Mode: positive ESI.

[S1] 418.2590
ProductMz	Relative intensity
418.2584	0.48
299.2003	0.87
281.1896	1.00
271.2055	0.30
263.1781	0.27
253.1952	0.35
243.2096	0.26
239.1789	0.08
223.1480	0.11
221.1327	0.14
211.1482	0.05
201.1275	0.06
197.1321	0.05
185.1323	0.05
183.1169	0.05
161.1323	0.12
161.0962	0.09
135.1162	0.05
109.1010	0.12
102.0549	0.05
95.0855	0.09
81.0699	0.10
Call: Composition C24H36NO5+; not identified further. Observed at 259 s.
Fragment ions: 81.0699 C6H9+ | 95.0855 C7H11+ | 102.0549 C4H8NO2+ | 109.1010 C8H13+ | 135.1162 C10H15+ | 161.0962 C11H13O+ | 161.1323 C12H17+ | 183.1169 C14H15+ | 185.1323 C14H17+ | 197.1321 C15H17+ | 201.1275 C14H17O+ | 211.1482 C16H19+ | 221.1327 C17H17+ | 223.1480 C17H19+ | 239.1789 C18H23+ | 243.2096 C18H27+ | 253.1952 C19H25+ | 271.2055 C19H27O+ | 281.1896 C20H25O+ | 299.2003 C20H27O2+ | 418.2584 precursor

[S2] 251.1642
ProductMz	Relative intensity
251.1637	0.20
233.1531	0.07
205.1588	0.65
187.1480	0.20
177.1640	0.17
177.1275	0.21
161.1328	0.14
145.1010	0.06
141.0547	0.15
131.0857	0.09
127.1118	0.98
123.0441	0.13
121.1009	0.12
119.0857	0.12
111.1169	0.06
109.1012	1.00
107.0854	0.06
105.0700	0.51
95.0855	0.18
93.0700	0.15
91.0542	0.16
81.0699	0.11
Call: Composition C15H23O3+; not identified further. Observed at 253 s.
Fragment ions: 81.0699 C6H9+ | 91.0542 C7H7+ | 93.0700 C7H9+ | 95.0855 C7H11+ | 105.0700 C8H9+ | 107.0854 C8H11+ | 109.1012 C8H13+ | 111.1169 C8H15+ | 119.0857 C9H11+ | 121.1009 C9H13+ | 123.0441 C7H7O2+ | 127.1118 C8H15O+ | 131.0857 C10H11+ | 141.0547 C7H9O3+ | 145.1010 C11H13+ | 161.1328 C12H17+ loss of C3H6O3 | 177.1275 C12H17O+ loss of C3H6O2 | 177.1640 C13H21+ loss of C2H2O3 | 187.1480 C14H19+ loss of CH2O2 + H2O | 205.1588 C14H21O+ loss of CH2O2 | 233.1531 C15H21O2+ loss of H2O | 251.1637 precursor

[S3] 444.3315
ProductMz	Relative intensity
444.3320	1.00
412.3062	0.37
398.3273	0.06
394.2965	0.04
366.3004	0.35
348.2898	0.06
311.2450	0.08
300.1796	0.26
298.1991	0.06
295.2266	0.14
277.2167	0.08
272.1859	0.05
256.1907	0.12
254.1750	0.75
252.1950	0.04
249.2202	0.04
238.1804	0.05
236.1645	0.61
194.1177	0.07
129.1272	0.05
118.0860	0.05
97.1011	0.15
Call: C24H46NO6+; most likely C24H45NO6 as [M+H]+. No structure assigned. Observed at 257 s.
Fragment ions: 97.1011 C7H13+ | 118.0860 C5H12NO2+ | 129.1272 C8H17O+ | 194.1177 C11H16NO2+ | 236.1645 C14H22NO2+ | 238.1804 C14H24NO2+ | 249.2202 C17H29O+ | 252.1950 C15H26NO2+ | 254.1750 C14H24NO3+ | 256.1907 C14H26NO3+ | 272.1859 C14H26NO4+ | 295.2266 C18H31O3+ | 300.1796 C15H26NO5+ | 348.2898 C22H38NO2+ loss of C2H8O4 | 366.3004 C22H40NO3+ loss of C2H6O3 | 394.2965 C23H40NO4+ loss of CH6O2 | 398.3273 C23H44NO4+ loss of CH2O2 | 412.3062 C23H42NO5+ loss of CH4O | 444.3320 precursor

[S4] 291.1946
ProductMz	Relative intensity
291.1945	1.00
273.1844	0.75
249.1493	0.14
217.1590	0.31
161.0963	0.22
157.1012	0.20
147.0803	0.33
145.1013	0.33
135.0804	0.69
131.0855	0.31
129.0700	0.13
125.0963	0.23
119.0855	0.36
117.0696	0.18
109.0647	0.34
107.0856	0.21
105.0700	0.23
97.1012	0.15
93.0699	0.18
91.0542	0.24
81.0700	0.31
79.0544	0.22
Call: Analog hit: FA 18:2;O3 | [M+H-2H2O]+ | delta -2.0157 | -H2. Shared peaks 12, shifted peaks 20. That gives C18H27O3+. The link is tentative. Observed at 254 s.
Fragment ions: 79.0544 C6H7+ | 81.0700 C6H9+ | 91.0542 C7H7+ | 93.0699 C7H9+ | 97.1012 C7H13+ | 105.0700 C8H9+ | 107.0856 C8H11+ | 109.0647 C7H9O+ | 117.0696 C9H9+ | 119.0855 C9H11+ | 125.0963 C8H13O+ | 129.0700 C10H9+ | 131.0855 C10H11+ | 135.0804 C9H11O+ | 145.1013 C11H13+ | 147.0803 C10H11O+ | 157.1012 C12H13+ | 161.0963 C11H13O+ | 273.1844 C18H25O2+ loss of H2O | 291.1945 precursor

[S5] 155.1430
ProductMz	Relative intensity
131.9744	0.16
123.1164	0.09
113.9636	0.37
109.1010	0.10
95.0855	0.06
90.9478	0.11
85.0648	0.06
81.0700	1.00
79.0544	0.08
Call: C10H19O+; most likely C10H18O as [M+H]+. No structure assigned. Observed at 256 s.
Fragment ions: 79.0544 C6H7+ loss of C4H12O | 81.0700 C6H9+ loss of C4H10O | 85.0648 C5H9O+ loss of C5H10 | 95.0855 C7H11+ loss of C3H8O | 109.1010 C8H13+ loss of C2H6O | 123.1164 C9H15+ loss of CH4O
Structure candidates for C10H18O [M+H]+, most likely first: Eucalyptol, CC12CCC(CC1)C(C)(C)O2 (22%) | Fenchol, CC12CCC(C1)C(C)(C)C2O (15%) | Alpha-Terpineol, CC1=CCC(C(C)(C)O)CC1 (8%) | Borneol, CC1(C)C2CCC1(C)C(O)C2 (7%) | other (48%)

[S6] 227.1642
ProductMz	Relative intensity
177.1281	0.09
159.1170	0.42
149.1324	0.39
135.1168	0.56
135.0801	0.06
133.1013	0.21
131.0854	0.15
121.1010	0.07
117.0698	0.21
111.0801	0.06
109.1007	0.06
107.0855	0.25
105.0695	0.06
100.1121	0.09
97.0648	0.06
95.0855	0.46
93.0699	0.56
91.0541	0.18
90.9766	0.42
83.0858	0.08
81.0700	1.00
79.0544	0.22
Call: Composition C13H23O3+; not identified further. Observed at 253 s.
Fragment ions: 79.0544 C6H7+ | 81.0700 C6H9+ | 83.0858 C6H11+ | 91.0541 C7H7+ | 93.0699 C7H9+ | 95.0855 C7H11+ | 97.0648 C6H9O+ | 105.0695 C8H9+ | 107.0855 C8H11+ | 109.1007 C8H13+ | 111.0801 C7H11O+ | 117.0698 C9H9+ | 121.1010 C9H13+ | 131.0854 C10H11+ loss of C3H12O3 | 133.1013 C10H13+ loss of C3H10O3 | 135.1168 C10H15+ loss of C3H8O3 | 149.1324 C11H17+ loss of C2H6O3 | 159.1170 C12H15+ loss of CH8O3 | 177.1281 C12H17O+ loss of CH6O2

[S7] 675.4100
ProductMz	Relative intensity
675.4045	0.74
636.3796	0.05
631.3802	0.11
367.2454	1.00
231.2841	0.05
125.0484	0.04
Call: No confident match or formula. Observed at 259 s.

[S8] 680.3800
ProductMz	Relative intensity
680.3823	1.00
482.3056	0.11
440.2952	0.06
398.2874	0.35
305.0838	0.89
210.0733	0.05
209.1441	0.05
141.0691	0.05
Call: No confident match or formula. Observed at 253 s.

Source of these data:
Species: Zea mays, Bacillus subtilis
Instrument: Q-Exactive
Preparation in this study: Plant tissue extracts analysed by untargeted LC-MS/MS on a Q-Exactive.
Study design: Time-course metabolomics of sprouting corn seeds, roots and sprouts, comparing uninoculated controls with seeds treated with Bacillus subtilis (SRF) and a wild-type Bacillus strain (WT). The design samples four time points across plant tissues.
Sample metadata: time: time point T4; material: seed
Title: Corn Time Laps II
MassIVE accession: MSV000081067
